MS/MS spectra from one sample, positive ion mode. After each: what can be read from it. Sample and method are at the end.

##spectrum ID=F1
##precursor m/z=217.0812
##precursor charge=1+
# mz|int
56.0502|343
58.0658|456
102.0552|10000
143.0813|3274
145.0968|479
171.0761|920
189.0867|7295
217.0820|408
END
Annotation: Likely formula C8H12N2O5 ([M+H]+, ion C8H13N2O5+). Class: Carboxylic acids and derivatives. Eluted at 456 s. Collision energy 35.
Peak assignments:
58.0658 C3H8N+
102.0552 C4H8NO2+
143.0813 C6H11N2O2+ (C2H2O3 lost)
145.0968 C6H13N2O2+ (C2O3 lost)
171.0761 C7H11N2O3+ (CH2O2 lost)
189.0867 C7H13N2O4+ (CO lost)
217.0820 C8H13N2O5+ precursor
Possible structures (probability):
2-[4-(carboxymethyl)-3-oxopiperazin-1-yl]acetic acid, O=C(O)CN1CCN(CC(=O)O)C(=O)C1 as [M+H]+, p=0.19
Ethylenediaminetriacetic acid, O=C(O)CNCCN(CC(=O)O)CC(=O)O as [M+H-H2O]+, p=0.13
CC(C(=O)O)N1CC(C(=O)O)NCC1=O as [M+H]+ (in silico), p=0.03
not listed, p=0.65

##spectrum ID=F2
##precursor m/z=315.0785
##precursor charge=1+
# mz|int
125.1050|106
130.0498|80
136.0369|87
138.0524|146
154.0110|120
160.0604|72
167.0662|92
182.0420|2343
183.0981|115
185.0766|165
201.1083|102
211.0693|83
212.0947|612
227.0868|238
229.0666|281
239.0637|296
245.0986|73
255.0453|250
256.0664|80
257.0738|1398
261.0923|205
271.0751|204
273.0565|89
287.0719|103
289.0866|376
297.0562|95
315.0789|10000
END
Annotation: Tentative: EDTA (C10H16N2O8, [M+Na]+), O=C(O)CN(CCN(CC(=O)O)CC(=O)O)CC(=O)O, or a close isomer. (Carboxylic acids and derivatives). Eluted at 456 s. Collision energy 35.
Peak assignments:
138.0524 C5H9NNaO2+
154.0110 C4H5NNaO4+
182.0420 C6H9NNaO4+
239.0637 C8H12N2NaO5+ (C2H4O3 lost)
257.0738 C8H14N2NaO6+ (C2H2O2 lost)
315.0789 C10H16N2NaO8+ precursor

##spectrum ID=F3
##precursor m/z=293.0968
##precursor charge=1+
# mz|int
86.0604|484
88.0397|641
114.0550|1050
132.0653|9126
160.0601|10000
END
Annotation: Putatively EDTA (C10H16N2O8, [M+H]+): O=C(O)CN(CCN(CC(=O)O)CC(=O)O)CC(=O)O. Class: Organic acids and derivatives / Carboxylic acids and derivatives. Eluted at 459 s. Collision energy 35.
Peak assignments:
86.0604 C4H8NO+
88.0397 C3H6NO2+
114.0550 C5H8NO2+
132.0653 C5H10NO3+
160.0601 C6H10NO4+

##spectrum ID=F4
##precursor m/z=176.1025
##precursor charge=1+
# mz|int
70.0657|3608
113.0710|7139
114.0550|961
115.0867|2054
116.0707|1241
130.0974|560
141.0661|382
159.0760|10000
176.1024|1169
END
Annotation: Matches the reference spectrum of Citrulline. Formula C6H13N3O3, ion [M+H]+, structure NC(=O)NCCCC(N)C(=O)O. No standard was run, so an isomer is possible. (Organic acids and derivatives / Carboxylic acids and derivatives). Eluted at 465 s. Collision energy 35.
Peak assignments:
70.0657 C4H8N+
113.0710 C5H9N2O+ (CH5NO2 lost)
114.0550 C5H8NO2+ (CH6N2O lost)
115.0867 C5H11N2O+ (CH3NO2 lost)
116.0707 C5H10NO2+ (CH4N2O lost)
130.0974 C5H12N3O+ (CH2O2 lost)
141.0661 C6H9N2O2+ (H2O + NH3 lost)
159.0760 C6H11N2O3+ (NH3 lost)
176.1024 C6H14N3O3+ precursor

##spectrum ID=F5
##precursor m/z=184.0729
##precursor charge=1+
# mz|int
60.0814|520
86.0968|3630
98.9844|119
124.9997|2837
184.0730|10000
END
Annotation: The ion is C5H15NO4P+. Eluted at 474 s. Collision energy 35.
Peak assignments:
60.0814 C3H10N+
86.0968 C5H12N+ (H3PO4 lost)
124.9997 C2H6O4P+ (C3H9N lost)
184.0730 C5H15NO4P+ precursor

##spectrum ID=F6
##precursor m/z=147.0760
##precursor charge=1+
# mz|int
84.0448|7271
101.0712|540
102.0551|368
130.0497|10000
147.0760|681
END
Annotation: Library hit: Glutamine; C5H10N2O3; [M+H]+; OC(=N)CCC(N)C(=O)O. (Organic acids and derivatives > Carboxylic acids and derivatives). Eluted at 477 s. Collision energy 35.
Peak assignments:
84.0448 C4H6NO+ (CH5NO2 lost)
101.0712 C4H9N2O+ (CH2O2 lost)
102.0551 C4H8NO2+ (CH3NO lost)
130.0497 C5H8NO3+ (NH3 lost)
147.0760 C5H11N2O3+ precursor

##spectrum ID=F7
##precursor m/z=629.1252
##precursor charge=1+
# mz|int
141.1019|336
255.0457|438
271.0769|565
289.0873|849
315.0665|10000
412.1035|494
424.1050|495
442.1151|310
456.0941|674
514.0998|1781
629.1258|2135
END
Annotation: Unknown. Eluted at 477 s. Collision energy 35.

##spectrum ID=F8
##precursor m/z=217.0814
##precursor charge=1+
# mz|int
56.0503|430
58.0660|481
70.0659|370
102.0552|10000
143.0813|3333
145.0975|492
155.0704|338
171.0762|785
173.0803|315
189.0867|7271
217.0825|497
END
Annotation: Likely formula C8H12N2O5 ([M+H]+, ion C8H13N2O5+). Class: Carboxylic acids and derivatives. Eluted at 481 s. Collision energy 35.
Peak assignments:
56.0503 C3H6N+
58.0660 C3H8N+
102.0552 C4H8NO2+
143.0813 C6H11N2O2+ (C2H2O3 lost)
145.0975 C6H13N2O2+ (C2O3 lost)
171.0762 C7H11N2O3+ (CH2O2 lost)
189.0867 C7H13N2O4+ (CO lost)
217.0825 C8H13N2O5+ precursor
Possible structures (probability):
2-[4-(carboxymethyl)-3-oxopiperazin-1-yl]acetic acid, O=C(O)CN1CCN(CC(=O)O)C(=O)C1 as [M+H]+, p=0.19
Ethylenediaminetriacetic acid, O=C(O)CNCCN(CC(=O)O)CC(=O)O as [M+H-H2O]+, p=0.13
CC(C(=O)O)N1CC(C(=O)O)NCC1=O as [M+H]+ (in silico), p=0.03
not listed, p=0.65

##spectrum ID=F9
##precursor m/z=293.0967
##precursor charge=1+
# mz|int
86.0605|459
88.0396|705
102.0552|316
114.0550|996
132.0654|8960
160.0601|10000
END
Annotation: [M+H]+ of EDTA (C10H16N2O8); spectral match. O=C(O)CN(CCN(CC(=O)O)CC(=O)O)CC(=O)O. Eluted at 484 s. Collision energy 35.
Peak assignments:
86.0605 C4H8NO+
88.0396 C3H6NO2+
102.0552 C4H8NO2+
114.0550 C5H8NO2+
132.0654 C5H10NO3+
160.0601 C6H10NO4+

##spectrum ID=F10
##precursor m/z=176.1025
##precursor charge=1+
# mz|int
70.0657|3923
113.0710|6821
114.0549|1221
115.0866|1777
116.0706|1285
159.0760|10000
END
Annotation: Citrulline, C6H13N3O3, [M+H]+, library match (level 2). SMILES NC(=O)NCCCC(N)C(=O)O Stereochemistry is not determined. Eluted at 487 s. Collision energy 35.
Peak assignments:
70.0657 C4H8N+
113.0710 C5H9N2O+ (CH5NO2 lost)
114.0549 C5H8NO2+ (CH6N2O lost)
115.0866 C5H11N2O+ (CH3NO2 lost)
116.0706 C5H10NO2+ (CH4N2O lost)
159.0760 C6H11N2O3+ (NH3 lost)

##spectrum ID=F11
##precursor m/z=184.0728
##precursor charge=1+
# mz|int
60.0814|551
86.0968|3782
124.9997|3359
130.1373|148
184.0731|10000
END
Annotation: C5H15NO4P, seen as [M]+; assigned to Phosphocholine, C[N+](C)(C)CCOP(=O)([O-])O. Eluted at 496 s. Collision energy 35.
Peak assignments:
60.0814 C3H10N+ protonated trimethylamine
86.0968 C5H12N+ (H3PO4 lost)
124.9997 C2H6O4P+ (C3H9N lost)
184.0731 C5H15NO4P+ precursor
Possible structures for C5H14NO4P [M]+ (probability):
Phosphocholine, C[N+](C)(C)CCOP(=O)([O-])O, p=0.96
not listed, p=0.04

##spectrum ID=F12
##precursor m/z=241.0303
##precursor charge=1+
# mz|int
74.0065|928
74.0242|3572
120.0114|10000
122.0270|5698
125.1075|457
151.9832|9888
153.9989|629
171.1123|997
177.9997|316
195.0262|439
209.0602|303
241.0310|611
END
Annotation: C6H12N2O4S2, seen as [M+H]+. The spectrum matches Cystine, NC(CSSCC(N)C(=O)O)C(=O)O (MSI level 2). Compound class: Carboxylic acids and derivatives. Eluted at 505 s. Collision energy 35.
Peak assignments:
74.0065 C2H4NS+
74.0242 C2H4NO2+
120.0114 C3H6NO2S+
122.0270 C3H8NO2S+
151.9832 C3H6NO2S2+ (C3H7NO2 lost)
153.9989 C3H8NO2S2+ (C3H5NO2 lost)
177.9997 C5H8NO2S2+ (CH5NO2 lost)
195.0262 C5H11N2O2S2+ (CH2O2 lost)
241.0310 C6H13N2O4S2+ precursor

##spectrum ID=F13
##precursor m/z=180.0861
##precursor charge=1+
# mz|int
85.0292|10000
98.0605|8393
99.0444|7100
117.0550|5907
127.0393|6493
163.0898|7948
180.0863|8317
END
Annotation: The ion is C6H14NO5+. Eluted at 511 s. Collision energy 35.
Peak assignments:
85.0292 C4H5O2+ (C2H9NO3 lost)
98.0605 C5H8NO+ (CH6O4 lost)
99.0444 C5H7O2+ (CH7NO3 lost)
117.0550 C5H9O3+ (CH5NO2 lost)
127.0393 C6H7O3+ (2 H2O + NH3 lost)
180.0863 C6H14NO5+ precursor

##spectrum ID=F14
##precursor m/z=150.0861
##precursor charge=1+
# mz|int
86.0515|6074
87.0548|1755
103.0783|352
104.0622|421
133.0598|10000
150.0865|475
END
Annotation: Not annotated. Eluted at 518 s. Collision energy 35.

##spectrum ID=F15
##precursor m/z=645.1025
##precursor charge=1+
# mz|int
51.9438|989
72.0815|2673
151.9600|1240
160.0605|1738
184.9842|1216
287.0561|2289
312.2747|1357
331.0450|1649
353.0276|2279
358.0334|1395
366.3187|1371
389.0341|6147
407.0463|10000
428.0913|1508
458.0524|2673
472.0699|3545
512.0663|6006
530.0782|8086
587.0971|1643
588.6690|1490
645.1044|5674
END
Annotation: Unknown. Eluted at 521 s. Collision energy 35.

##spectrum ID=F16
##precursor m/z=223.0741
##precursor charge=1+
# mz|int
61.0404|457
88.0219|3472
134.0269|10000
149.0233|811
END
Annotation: C7H14N2O4S, seen as [M+H]+; assigned to Cystathionine, NC(CCSCC(N)C(=O)O)C(=O)O. Class: Carboxylic acids and derivatives. Eluted at 527 s. Collision energy 35.
Peak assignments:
88.0219 C3H6NS+
134.0269 C4H8NO2S+ (C3H7NO2 lost)
Possible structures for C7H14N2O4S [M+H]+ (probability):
Cystathionine, NC(CCSCC(N)C(=O)O)C(=O)O, p=0.90
not listed, p=0.10

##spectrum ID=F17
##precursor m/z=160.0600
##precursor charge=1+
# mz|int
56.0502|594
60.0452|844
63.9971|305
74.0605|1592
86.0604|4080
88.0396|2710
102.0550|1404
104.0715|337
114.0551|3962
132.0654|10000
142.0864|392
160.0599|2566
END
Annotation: The ion is C6H10NO4+. Class: Carboxylic acids and derivatives. Possibly formed in the source. Eluted at 534 s. Collision energy 35.
Peak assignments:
56.0502 C3H6N+
60.0452 C2H6NO+
74.0605 C3H8NO+ (C3H2O3 lost)
86.0604 C4H8NO+ (C2H2O3 lost)
88.0396 C3H6NO2+ (C3H4O2 lost)
102.0550 C4H8NO2+ (C2H2O2 lost)
114.0551 C5H8NO2+ (CH2O2 lost)
132.0654 C5H10NO3+ (CO lost)
160.0599 C6H10NO4+ precursor

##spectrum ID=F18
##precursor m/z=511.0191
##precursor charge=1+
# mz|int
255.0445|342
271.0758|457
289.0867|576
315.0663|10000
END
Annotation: No annotation. Eluted at 543 s. Collision energy 35.

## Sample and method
Organism: Mus musculus
Instrument: Thermo Q Exactive Orbitrap
This injection: treatment: 13C-glucose infusion of dam for 3 hours; material: maternal serum; genotype: wild type dam; time: embryonic day 15; health: normal pregnancy (euglycemic)
Dataset: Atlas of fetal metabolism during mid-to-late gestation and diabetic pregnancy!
